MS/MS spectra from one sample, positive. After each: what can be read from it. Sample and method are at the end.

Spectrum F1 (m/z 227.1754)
72.0446 24 C3H6NO+
85.0400 5 C3H5N2O+
86.0965 81 C5H12N+
93.0195 6
96.0858 4
98.0966 14 C6H12N+
112.0274 4
112.1121 5 C7H14N+
113.0350 7 C4H5N2O2+
113.9618 8
114.0913 68 C6H12NO+
115.0960 5
126.0882 8
130.9984 4
137.0145 5
154.1594 100 C10H20N+ (C2H3NO2 lost)
155.1634 7
164.1414 5
182.1548 78 C11H20NO+ (CH3NO lost)
183.1586 5
199.1796 10 C11H23N2O+ (CO lost)
227.1770 11 C12H23N2O2+ (precursor)
Interpretation: Ion formula C12H23N2O2+; adduct and structure open. Class: Carboxylic acids and derivatives. Confidence 1.00. Observed at 3.8 min.

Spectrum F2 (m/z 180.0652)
77.0389 20 C6H5+
78.0424 5
91.0533 5 C7H7+ (C2H3NO3 lost)
95.0496 23 C6H7O+ (C3H3NO2 lost)
105.0340 100 C7H5O+ (C2H5NO2 lost)
106.0374 8
113.9623 11
131.9747 5
Interpretation: Ion formula C9H10NO3+; adduct and structure open. Class: Benzene and substituted derivatives. Confidence 1.00. Observed at 1.6 min.

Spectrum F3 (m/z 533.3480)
135.0801 31 C9H11O+
145.1005 47 C11H13+
147.1169 32 C11H15+
159.1176 61 C12H15+
161.1320 46 C12H17+
171.1177 30 C13H15+
173.1327 45 C13H17+
175.1477 41 C13H19+
185.1323 75 C14H17+
187.1470 63
189.1260 34
199.1501 30
201.1633 66 C15H21+
203.1430 85 C14H19O+
205.1569 35
215.1441 64
217.1593 47 C15H21O+
219.1384 35 C14H19O2+
229.1601 58
247.1688 30 C16H23O2+
419.2958 84
437.3061 99 C29H41O3+ (C2H8O4 lost)
447.2922 32
455.3153 49 C29H43O4+ (C2H6O3 lost)
465.3002 100 C30H41O4+ (CH8O3 lost)
466.3027 32
479.3138 32
483.3121 31
Interpretation: Likely formula C31H48O7 ([M+H]+, ion C31H49O7+). Confidence 0.90. Observed at 5.0 min.

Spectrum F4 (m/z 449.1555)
123.0438 15 C7H7O2+
147.0439 7 C9H7O2+
153.0545 4 C8H9O3+
165.0545 100 C9H9O3+
166.0576 9
195.0647 4
207.0646 8 C11H11O4+
317.1020 54 C17H17O6+
318.1053 10
Interpretation: Level 4: C21H24N2O9 | [M+H]+. Observed at 2.5 min.

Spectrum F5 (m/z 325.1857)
67.0555 13
71.0506 7
83.0871 6
85.0272 16
109.1012 100 C8H13+
110.1043 6
116.9631 5
127.0382 13 C6H7O3+
127.1113 50 C8H15O+
128.1134 6
132.9566 9
145.1219 71 C8H17O2+
146.1234 6
158.9727 5
163.1328 13 C8H19O3+
164.9861 8
189.0060 7
206.9946 10
Interpretation: Likely formula C14H28O8 ([M+H]+, ion C14H29O8+). Class: Fatty Acyls. Confidence 0.97. Observed at 0.9 min.

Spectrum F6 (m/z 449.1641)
259.0752 6
347.0387 5
347.0954 100 C12H20NaO10+
348.1012 6
349.1010 5
449.1644 64 C17H30NaO12+ (precursor)
Interpretation: Likely formula C17H30O12 ([M+Na]+, ion C17H30NaO12+). Confidence 0.98. Observed at 1.4 min.
Possible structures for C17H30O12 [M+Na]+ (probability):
  CC(C)CC(=O)OC1OC(COC2OC(CO)C(O)C(O)C2O)C(O)C(O)C1O (0.07)
  CCC(C)C(=O)OC1OC(COC2OC(CO)C(O)C(O)C2O)C(O)C(O)C1O (0.05)
  other (0.88)

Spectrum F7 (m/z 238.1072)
91.0534 5 C7H7+
103.0535 13 C8H7+
105.0698 14 C8H9+
117.0565 6
118.0641 15
119.0729 26 C8H9N+•
120.0794 11
129.0694 16 C10H9+
131.0499 5 C9H7O+
131.0770 7
145.0635 5
146.0959 100 C10H12N+ (C2H4O4 lost)
147.0995 6
149.0115 5
164.9817 8
192.1029 26
Interpretation: Likely formula C12H15NO4 ([M+H]+, ion C12H16NO4+). Class: Carboxylic acids and derivatives. Confidence 0.99. Observed at 0.7 min.
Possible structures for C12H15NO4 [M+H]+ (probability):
  1-carboxyethylphenylalanine, CC(NC(Cc1ccccc1)C(=O)O)C(=O)O (0.30)
  other (0.70)

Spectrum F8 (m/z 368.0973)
85.0303 3
127.0390 4
132.0445 4
177.0072 3
178.0493 38 C9H8NO3+
189.0766 4
203.0501 5
206.0439 100 C10H8NO4+
207.0475 12
208.0466 4
Interpretation: Likely formula C16H17NO9 ([M+H]+, ion C16H18NO9+). Confidence 0.99. Observed at 0.7 min.
Possible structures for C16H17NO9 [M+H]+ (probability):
  Xanthurenate-8-O-glucoside, O=C(O)c1cc(O)c2cccc(OC3OC(CO)C(O)C(O)C3O)c2n1 (0.19)
  O=C(O)c1cc(OC2OC(CO)C(O)C(O)C2O)c2cccc(O)c2n1 (0.03)
  other (0.78)

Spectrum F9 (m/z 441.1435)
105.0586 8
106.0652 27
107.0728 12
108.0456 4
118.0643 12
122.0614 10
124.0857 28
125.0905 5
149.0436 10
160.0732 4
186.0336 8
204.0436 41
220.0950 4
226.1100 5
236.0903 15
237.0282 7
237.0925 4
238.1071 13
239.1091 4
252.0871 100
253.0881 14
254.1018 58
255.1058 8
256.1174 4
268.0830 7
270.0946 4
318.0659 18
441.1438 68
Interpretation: Unassigned. Observed at 2.0 min.

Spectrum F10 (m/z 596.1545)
129.0650 15 C5H9N2O2+
130.0496 35 C5H8NO3+
139.0388 48 C7H7O3+
145.0597 12
155.0155 17 C7H7O2S+
163.0401 13
179.0184 7 C5H7O7+
181.0315 18 C9H9O2S+
188.0718 10
196.0433 9 C9H10NO2S+
208.0434 17 C10H10NO2S+
226.0519 15
282.0440 7
287.0771 6
299.0679 27
303.0320 84 C15H11O5S+
304.0340 12
311.0691 100 C13H15N2O5S+
312.0573 19
313.0691 8
329.0484 13 C17H13O5S+
329.0812 22
383.0924 36
384.0924 8
449.1002 15 C20H21N2O8S+
458.1240 33
503.1093 21 C20H25NO12S+•
521.1211 21 C23H25N2O10S+ (C2H5NO2 lost)
Interpretation: Likely formula C25H29N3O12S ([M+H]+, ion C25H30N3O12S+). Class: Carboxylic acids and derivatives. Confidence 0.97. Observed at 0.9 min.
Possible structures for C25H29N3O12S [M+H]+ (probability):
  NC(CCC(=O)NC(CSc1c(C2Oc3cc(O)cc(O)c3CC2O)ccc(O)c1O)C(=O)NCC(=O)O)C(=O)O (in silico) (0.09)
  NC(CCC(=O)NC(CSc1cc(C2Oc3cc(O)cc(O)c3CC2O)cc(O)c1O)C(=O)NCC(=O)O)C(=O)O (in silico) (0.06)
  other (0.85)

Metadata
Sample origin: Malus domestica
MS platform: maXis
Preparation in this study: Methanol-water or ethanol-water extraction with internal standards (sulfa drugs); C18 reversed-phase UHPLC, Bruker maXis Impact QTOF, positive electrospray, LC-MS/MS.
Material: apple cider
Strain: Granny
